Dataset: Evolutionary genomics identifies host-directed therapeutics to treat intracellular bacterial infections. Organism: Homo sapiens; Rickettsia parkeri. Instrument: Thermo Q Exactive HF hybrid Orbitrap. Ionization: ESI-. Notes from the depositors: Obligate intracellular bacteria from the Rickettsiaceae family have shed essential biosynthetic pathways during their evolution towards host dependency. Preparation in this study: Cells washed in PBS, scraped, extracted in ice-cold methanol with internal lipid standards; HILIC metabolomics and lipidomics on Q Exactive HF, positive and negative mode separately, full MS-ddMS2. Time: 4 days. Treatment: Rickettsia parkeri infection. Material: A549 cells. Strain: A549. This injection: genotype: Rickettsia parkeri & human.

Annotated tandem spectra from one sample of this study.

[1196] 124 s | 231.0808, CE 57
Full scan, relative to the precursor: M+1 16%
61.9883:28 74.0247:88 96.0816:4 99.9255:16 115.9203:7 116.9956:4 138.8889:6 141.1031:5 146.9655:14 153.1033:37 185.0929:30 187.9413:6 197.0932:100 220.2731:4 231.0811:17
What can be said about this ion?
Composition C9H15N2O3S-; not identified further. Class: Carboxylic acids and derivatives. (p = 1.00)

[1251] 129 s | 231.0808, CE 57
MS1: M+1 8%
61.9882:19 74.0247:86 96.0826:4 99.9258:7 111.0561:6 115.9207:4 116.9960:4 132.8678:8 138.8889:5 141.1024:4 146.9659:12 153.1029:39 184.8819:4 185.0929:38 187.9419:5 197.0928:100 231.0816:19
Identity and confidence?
Composition C9H15N2O3S-; not identified further. Class: Carboxylic acids and derivatives. (p = 1.00)

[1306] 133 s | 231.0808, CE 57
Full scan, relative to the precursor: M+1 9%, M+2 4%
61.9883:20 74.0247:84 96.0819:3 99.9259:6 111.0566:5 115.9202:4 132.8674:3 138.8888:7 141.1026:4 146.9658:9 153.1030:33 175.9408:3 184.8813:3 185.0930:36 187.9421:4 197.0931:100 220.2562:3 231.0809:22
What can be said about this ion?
Composition C9H15N2O3S-; not identified further. (p = 1.00)

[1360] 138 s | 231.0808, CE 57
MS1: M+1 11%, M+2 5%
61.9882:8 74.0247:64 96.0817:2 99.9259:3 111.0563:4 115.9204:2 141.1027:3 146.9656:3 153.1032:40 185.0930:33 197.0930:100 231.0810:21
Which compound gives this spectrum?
C9H15N2O3S-; most likely C9H16N2O3S as [M-H]-. No structure assigned. Class: Carboxylic acids and derivatives. (p = 0.99).
Possible structures for C9H16N2O3S [M-H]- (probability): CCCC1NC(C(=O)NCC(=O)O)CS1 (in silico), p=9% | CC(C)C1NC(C(=O)NCC(=O)O)CS1 (in silico), p=5% | something else, p=86%

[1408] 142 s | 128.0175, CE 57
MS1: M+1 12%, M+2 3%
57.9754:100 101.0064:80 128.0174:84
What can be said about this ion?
C5H6NOS-; most likely C5H7NOS as [M-H]-. No structure assigned. (p = 0.99).
Possible structures for C5H7NOS [M-H]- (probability): 3-oxobutan-2-yl thiocyanate, CC(=O)C(C)SC#N, p=10% | something else, p=90%

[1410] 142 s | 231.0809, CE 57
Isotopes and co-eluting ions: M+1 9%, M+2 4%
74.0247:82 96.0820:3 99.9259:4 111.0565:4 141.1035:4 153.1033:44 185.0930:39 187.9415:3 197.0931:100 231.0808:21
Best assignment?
Composition C9H15N2O3S-; not identified further. Class: Carboxylic acids and derivatives. (p = 1.00)

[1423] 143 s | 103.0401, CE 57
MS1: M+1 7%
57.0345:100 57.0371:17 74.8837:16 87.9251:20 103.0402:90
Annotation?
Composition C4H7O3-; not identified further. (p = 1.00)

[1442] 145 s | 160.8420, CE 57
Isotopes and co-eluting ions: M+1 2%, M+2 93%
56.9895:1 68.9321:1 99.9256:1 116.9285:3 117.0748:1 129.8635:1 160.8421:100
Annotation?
No annotation.

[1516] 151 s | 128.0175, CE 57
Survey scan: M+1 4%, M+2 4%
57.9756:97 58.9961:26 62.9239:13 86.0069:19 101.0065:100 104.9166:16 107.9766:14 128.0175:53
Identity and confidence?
C5H6NOS-; most likely C5H7NOS as [M-H]-. No structure assigned. (p = 0.99).
Possible structures for C5H7NOS [M-H]- (probability): 3-oxobutan-2-yl thiocyanate, CC(=O)C(C)SC#N, p=10% | something else, p=90%

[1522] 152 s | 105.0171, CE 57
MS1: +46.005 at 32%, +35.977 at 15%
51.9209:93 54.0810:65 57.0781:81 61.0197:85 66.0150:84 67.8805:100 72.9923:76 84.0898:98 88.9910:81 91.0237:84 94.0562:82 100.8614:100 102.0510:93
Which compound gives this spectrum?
No annotation.

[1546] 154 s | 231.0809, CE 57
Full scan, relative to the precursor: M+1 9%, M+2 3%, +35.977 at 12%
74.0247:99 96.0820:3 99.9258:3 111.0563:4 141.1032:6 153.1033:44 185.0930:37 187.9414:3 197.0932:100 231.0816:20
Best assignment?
C9H15N2O3S-; most likely C9H16N2O3S as [M-H]-. No structure assigned. (p = 0.99).
Possible structures for C9H16N2O3S [M-H]- (probability): CCCC1NC(C(=O)NCC(=O)O)CS1 (in silico), p=9% | CC(C)C1NC(C(=O)NCC(=O)O)CS1 (in silico), p=5% | something else, p=86%

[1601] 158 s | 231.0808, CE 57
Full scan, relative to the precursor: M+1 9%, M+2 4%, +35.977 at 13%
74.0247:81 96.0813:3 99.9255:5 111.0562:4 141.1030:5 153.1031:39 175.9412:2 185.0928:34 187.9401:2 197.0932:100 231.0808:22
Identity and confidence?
C9H15N2O3S-; most likely C9H16N2O3S as [M-H]-. No structure assigned. Class: Carboxylic acids and derivatives. (p = 0.99).
Possible structures for C9H16N2O3S [M-H]- (probability): CCCC1NC(C(=O)NCC(=O)O)CS1 (in silico), p=9% | CC(C)C1NC(C(=O)NCC(=O)O)CS1 (in silico), p=5% | something else, p=86%

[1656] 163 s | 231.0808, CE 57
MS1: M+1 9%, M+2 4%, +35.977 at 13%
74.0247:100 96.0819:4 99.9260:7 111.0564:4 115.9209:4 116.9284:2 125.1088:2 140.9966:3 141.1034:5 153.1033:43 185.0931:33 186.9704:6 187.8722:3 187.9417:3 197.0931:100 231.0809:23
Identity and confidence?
C9H15N2O3S-; most likely C9H16N2O3S as [M-H]-. No structure assigned. Class: Carboxylic acids and derivatives. (p = 0.99).
Possible structures for C9H16N2O3S [M-H]- (probability): CCCC1NC(C(=O)NCC(=O)O)CS1 (in silico), p=9% | CC(C)C1NC(C(=O)NCC(=O)O)CS1 (in silico), p=5% | something else, p=86%

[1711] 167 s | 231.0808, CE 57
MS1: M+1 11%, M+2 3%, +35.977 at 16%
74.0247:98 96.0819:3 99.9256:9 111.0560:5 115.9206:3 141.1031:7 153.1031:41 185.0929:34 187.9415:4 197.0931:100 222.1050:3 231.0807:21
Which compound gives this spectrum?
C9H15N2O3S-; most likely C9H16N2O3S as [M-H]-. No structure assigned. Class: Carboxylic acids and derivatives. (p = 0.99).
Possible structures for C9H16N2O3S [M-H]- (probability): CCCC1NC(C(=O)NCC(=O)O)CS1 (in silico), p=9% | CC(C)C1NC(C(=O)NCC(=O)O)CS1 (in silico), p=5% | something else, p=86%

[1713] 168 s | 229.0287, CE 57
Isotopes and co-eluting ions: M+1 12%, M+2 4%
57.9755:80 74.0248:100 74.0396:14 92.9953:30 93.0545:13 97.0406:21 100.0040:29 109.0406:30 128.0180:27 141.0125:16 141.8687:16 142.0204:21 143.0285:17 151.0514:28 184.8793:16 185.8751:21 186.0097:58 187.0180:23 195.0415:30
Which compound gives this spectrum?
C8H9N2O4S-; most likely C8H10N2O4S as [M-H]-. No structure assigned. Class: Carboxylic acids and derivatives. (p = 0.97)

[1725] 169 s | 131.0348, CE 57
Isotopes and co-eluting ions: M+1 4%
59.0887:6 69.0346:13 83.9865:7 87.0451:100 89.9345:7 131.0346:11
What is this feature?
C5H7O4-; most likely C5H8O4 as [M-H]-. No structure assigned. (p = 0.97).
Possible structures for C5H8O4 [M-H]- (probability): 2-hydroxy-2-methyl-3-oxobutanoic acid, CC(=O)C(C)(O)C(=O)O, p=13% | Glutaric acid, O=C(O)CCCC(=O)O, p=9% | Methylsuccinic acid, CC(CC(=O)O)C(=O)O, p=5% | Dimethylmalonic acid, CC(C)(C(=O)O)C(=O)O, p=5% | something else, p=68%

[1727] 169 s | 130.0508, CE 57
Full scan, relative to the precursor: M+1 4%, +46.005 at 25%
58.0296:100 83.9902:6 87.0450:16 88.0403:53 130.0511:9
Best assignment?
Composition C5H8NO3-; not identified further. Class: Carboxylic acids and derivatives. (p = 1.00)

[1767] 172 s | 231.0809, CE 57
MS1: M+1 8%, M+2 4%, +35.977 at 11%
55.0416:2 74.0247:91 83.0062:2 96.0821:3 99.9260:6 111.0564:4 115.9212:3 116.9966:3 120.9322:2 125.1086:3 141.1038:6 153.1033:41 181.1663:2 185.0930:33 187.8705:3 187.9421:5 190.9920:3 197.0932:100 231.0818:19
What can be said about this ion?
C9H15N2O3S-; most likely C9H16N2O3S as [M-H]-. No structure assigned. Class: Carboxylic acids and derivatives. (p = 0.99).
Possible structures for C9H16N2O3S [M-H]- (probability): CCCC1NC(C(=O)NCC(=O)O)CS1 (in silico), p=9% | CC(C)C1NC(C(=O)NCC(=O)O)CS1 (in silico), p=5% | something else, p=86%

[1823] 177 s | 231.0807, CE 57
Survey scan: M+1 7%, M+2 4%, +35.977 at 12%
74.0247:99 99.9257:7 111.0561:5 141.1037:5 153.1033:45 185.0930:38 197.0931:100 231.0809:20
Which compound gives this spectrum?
C9H15N2O3S-; most likely C9H16N2O3S as [M-H]-. No structure assigned. Class: Carboxylic acids and derivatives. (p = 0.99).
Possible structures for C9H16N2O3S [M-H]- (probability): CCCC1NC(C(=O)NCC(=O)O)CS1 (in silico), p=9% | CC(C)C1NC(C(=O)NCC(=O)O)CS1 (in silico), p=5% | something else, p=86%

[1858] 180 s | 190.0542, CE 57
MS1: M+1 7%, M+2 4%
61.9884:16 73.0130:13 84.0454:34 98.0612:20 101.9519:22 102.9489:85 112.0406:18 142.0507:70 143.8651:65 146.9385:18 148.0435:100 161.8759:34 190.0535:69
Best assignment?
Composition C7H12NO3S-; not identified further. Class: Carboxylic acids and derivatives. (p = 1.00)

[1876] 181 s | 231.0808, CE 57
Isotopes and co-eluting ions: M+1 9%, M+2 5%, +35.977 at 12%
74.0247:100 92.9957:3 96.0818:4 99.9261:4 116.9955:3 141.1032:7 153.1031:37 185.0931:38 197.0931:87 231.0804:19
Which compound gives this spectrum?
C9H15N2O3S-; most likely C9H16N2O3S as [M-H]-. No structure assigned. Class: Carboxylic acids and derivatives. (p = 0.99).
Possible structures for C9H16N2O3S [M-H]- (probability): CCCC1NC(C(=O)NCC(=O)O)CS1 (in silico), p=9% | CC(C)C1NC(C(=O)NCC(=O)O)CS1 (in silico), p=5% | something else, p=86%

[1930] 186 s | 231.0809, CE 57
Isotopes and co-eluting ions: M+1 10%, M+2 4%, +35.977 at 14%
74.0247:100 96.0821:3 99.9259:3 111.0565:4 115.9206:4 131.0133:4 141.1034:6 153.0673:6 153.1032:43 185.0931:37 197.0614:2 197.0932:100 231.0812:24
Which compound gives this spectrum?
C9H15N2O3S-; most likely C9H16N2O3S as [M-H]-. No structure assigned. Class: Carboxylic acids and derivatives. (p = 0.99).
Possible structures for C9H16N2O3S [M-H]- (probability): CCCC1NC(C(=O)NCC(=O)O)CS1 (in silico), p=9% | CC(C)C1NC(C(=O)NCC(=O)O)CS1 (in silico), p=5% | something else, p=86%

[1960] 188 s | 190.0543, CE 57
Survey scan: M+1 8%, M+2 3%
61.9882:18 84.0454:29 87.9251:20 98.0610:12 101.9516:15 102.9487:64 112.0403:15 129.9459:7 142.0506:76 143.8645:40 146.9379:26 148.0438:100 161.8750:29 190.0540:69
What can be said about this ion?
Composition C7H12NO3S-; not identified further. (p = 1.00)

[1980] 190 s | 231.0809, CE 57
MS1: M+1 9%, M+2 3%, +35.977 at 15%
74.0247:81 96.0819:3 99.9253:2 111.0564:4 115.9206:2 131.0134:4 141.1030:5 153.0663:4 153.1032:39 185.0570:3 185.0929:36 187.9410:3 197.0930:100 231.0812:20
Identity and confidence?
C9H15N2O3S-; most likely C9H16N2O3S as [M-H]-. No structure assigned. Class: Carboxylic acids and derivatives. (p = 0.99).
Possible structures for C9H16N2O3S [M-H]- (probability): CCCC1NC(C(=O)NCC(=O)O)CS1 (in silico), p=9% | CC(C)C1NC(C(=O)NCC(=O)O)CS1 (in silico), p=5% | something else, p=86%

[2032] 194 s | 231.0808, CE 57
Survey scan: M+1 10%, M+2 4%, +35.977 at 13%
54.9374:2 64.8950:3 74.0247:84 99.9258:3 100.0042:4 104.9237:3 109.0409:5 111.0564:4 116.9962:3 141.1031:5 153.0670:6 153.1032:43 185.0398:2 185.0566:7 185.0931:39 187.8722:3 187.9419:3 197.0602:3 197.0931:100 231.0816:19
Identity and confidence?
C9H15N2O3S-; most likely C9H16N2O3S as [M-H]-. No structure assigned. Class: Carboxylic acids and derivatives. (p = 0.99).
Possible structures for C9H16N2O3S [M-H]- (probability): CCCC1NC(C(=O)NCC(=O)O)CS1 (in silico), p=9% | CC(C)C1NC(C(=O)NCC(=O)O)CS1 (in silico), p=5% | something else, p=86%
